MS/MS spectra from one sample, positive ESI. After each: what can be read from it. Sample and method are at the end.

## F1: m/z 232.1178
(69.070;3) = C5H9+
(72.081;6) = C4H10N+
(86.096;100) = C5H12N+
(87.055;4)
(87.100;2)
(120.066;5) = C4H10NO3+
(127.087;4)
(152.071;11)
(168.102;3)
(173.092;5)
(186.113;5) = C9H16NO3+ loss of CH2O2
(198.076;7)
(215.103;3)
(232.118;6) = C10H18NO5+ (precursor)
Call: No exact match. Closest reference: gamma-Glutamyl-2-aminobutyric acid, CCC(NC(=O)CCC(N)C(=O)O)C(=O)O ([M+H]+ 233.1132), shifted by -0.9952 (+CH -N). That gives C10H17NO5 ([M+H]+). The link is tentative. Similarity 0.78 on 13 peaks. Eluted at 0.3 min.

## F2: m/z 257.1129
(70.065;55) = C4H8N+
(81.034;33) = C5H5O+
(84.044;34) = C4H6NO+
(84.081;100) = C5H10N+
(85.029;60) = C4H5O2+
(86.096;45) = C5H12N+
(124.076;40) = C7H10NO+
(126.092;35) = C7H12NO+
(127.050;49) = C5H7N2O2+
(180.066;31) = C9H10NO3+ loss of C2H7NO2
(194.081;34) = C10H12NO3+ loss of CH5NO2
(222.076;36) = C11H12NO4+ loss of H2O + NH3
(240.087;34) = C11H14NO5+ loss of NH3
(257.113;62) = C11H17N2O5+ (precursor)
Call: Likely formula C11H16N2O5 ([M+H]+, ion C11H17N2O5+). (p = 0.82). Eluted at 0.5 min.
Ranked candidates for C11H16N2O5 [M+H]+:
NC(=O)CCC(NCc1ccc(CO)o1)C(=O)O 0.16
not listed 0.84

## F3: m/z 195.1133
(55.055;7) = C4H7+
(57.070;8) = C4H9+
(89.060;13)
(96.044;89) = C5H6NO+ loss of C5H9NO
(97.076;22) = C5H9N2+ loss of C5H6O2
(101.060;13) = C5H9O2+ loss of C5H6N2
(110.060;12) = C6H8NO+ loss of C4H7NO
(136.076;6) = C8H10NO+ loss of C2H5NO
(146.060;9) = C9H8NO+ loss of CH7NO
(150.091;21) = C9H12NO+ loss of CH3NO
(172.952;9)
(178.086;69) = C10H12NO2+ loss of NH3
(191.040;6)
(195.113;100) = C10H15N2O2+ (precursor)
Call: The ion is C10H15N2O2+. (p = 0.91). Eluted at 0.5 min.

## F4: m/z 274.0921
(84.044;21) = C4H6NO+
(84.081;4)
(86.096;8) = C5H12N+
(99.044;70) = C5H7O2+
(100.047;4)
(101.060;7) = C5H9O2+
(102.055;7) = C4H8NO2+
(127.039;100) = C6H7O3+
(128.042;7)
(130.050;28) = C5H8NO3+
(138.055;18) = C7H8NO2+
(144.066;5) = C6H10NO3+
(144.102;9) = C7H14NO2+
(157.133;6)
Call: Likely formula C11H15NO7 ([M+H]+, ion C11H16NO7+). Likely class: Carboxylic acids and derivatives. (p = 0.99). Eluted at 0.5 min.

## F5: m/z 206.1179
(71.049;4) = C4H7O+
(87.044;3) = C4H7O2+
(107.049;3) = C7H7O+ loss of C5H9NO
(108.044;12) = C6H6NO+ loss of C6H10O
(122.096;4) = C8H12N+ loss of C4H4O2
(125.060;3) = C7H9O2+ loss of C5H7N
(136.076;7) = C8H10NO+ loss of C4H6O
(153.055;5)
(156.975;3)
(162.055;3) = C9H8NO2+ loss of C3H8
(162.091;3) = C10H12NO+ loss of C2H4O
(184.970;8)
(202.981;4)
(206.118;100) = C12H16NO2+ (precursor)
Call: The ion is C12H16NO2+. (p = 0.99). Eluted at 0.7 min.

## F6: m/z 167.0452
(84.960;22)
(94.029;2)
(102.970;3)
(104.013;2)
(107.086;2)
(109.065;3)
(112.039;3)
(120.081;4)
(122.024;3)
(140.034;92) = C6H6NO3+ loss of HCN
(141.038;7)
(167.045;100) = C7H7N2O3+ (precursor)
Call: Likely formula C7H6N2O3 ([M+H]+, ion C7H7N2O3+). Likely class: Pyridines and derivatives. (p = 0.98). Eluted at 0.8 min.
Ranked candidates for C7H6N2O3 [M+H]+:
6-carbamoylpyridine-2-carboxylic acid, NC(=O)c1cccc(C(=O)O)n1 0.12
2-carbamoylpyridine-4-carboxylic acid, NC(=O)c1cc(C(=O)O)ccn1 0.08
not listed 0.80

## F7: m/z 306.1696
(60.081;4) = C3H10N+
(72.081;44) = C4H10N+
(81.034;4) = C5H5O+
(86.097;3) = C5H12N+
(98.096;35) = C6H12N+
(100.076;6) = C5H10NO+
(111.044;5) = C6H7O2+
(117.055;4) = C5H9O3+
(123.044;16) = C7H7O2+
(163.039;3) = C9H7O3+
(201.092;4) = C13H13O2+
(207.113;7)
(288.159;11) = C17H22NO3+ loss of H2O
(306.170;100) = C17H24NO4+ (precursor)
Call: Best ion formula, uncertain: C17H24NO4+. (p = 0.87). Eluted at 0.8 min.

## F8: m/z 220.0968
(90.977;5)
(100.076;14) = C5H10NO+
(101.060;4) = C5H9O2+
(120.081;12) = C8H10N+
(134.060;5) = C8H8NO+ loss of C4H6O2
(137.046;8)
(139.075;5) = C8H11O2+ loss of C4H3NO
(148.076;3) = C9H10NO+ loss of C3H4O2
(164.071;3) = C9H10NO2+ loss of C3H4O
(167.070;3) = C9H11O3+ loss of C3H3N
(167.107;4)
(176.071;6) = C10H10NO2+ loss of C2H4O
(185.081;7)
(220.097;100) = C12H14NO3+ (precursor)
Call: The ion is C12H14NO3+. (p = 1.00). Eluted at 1.0 min.
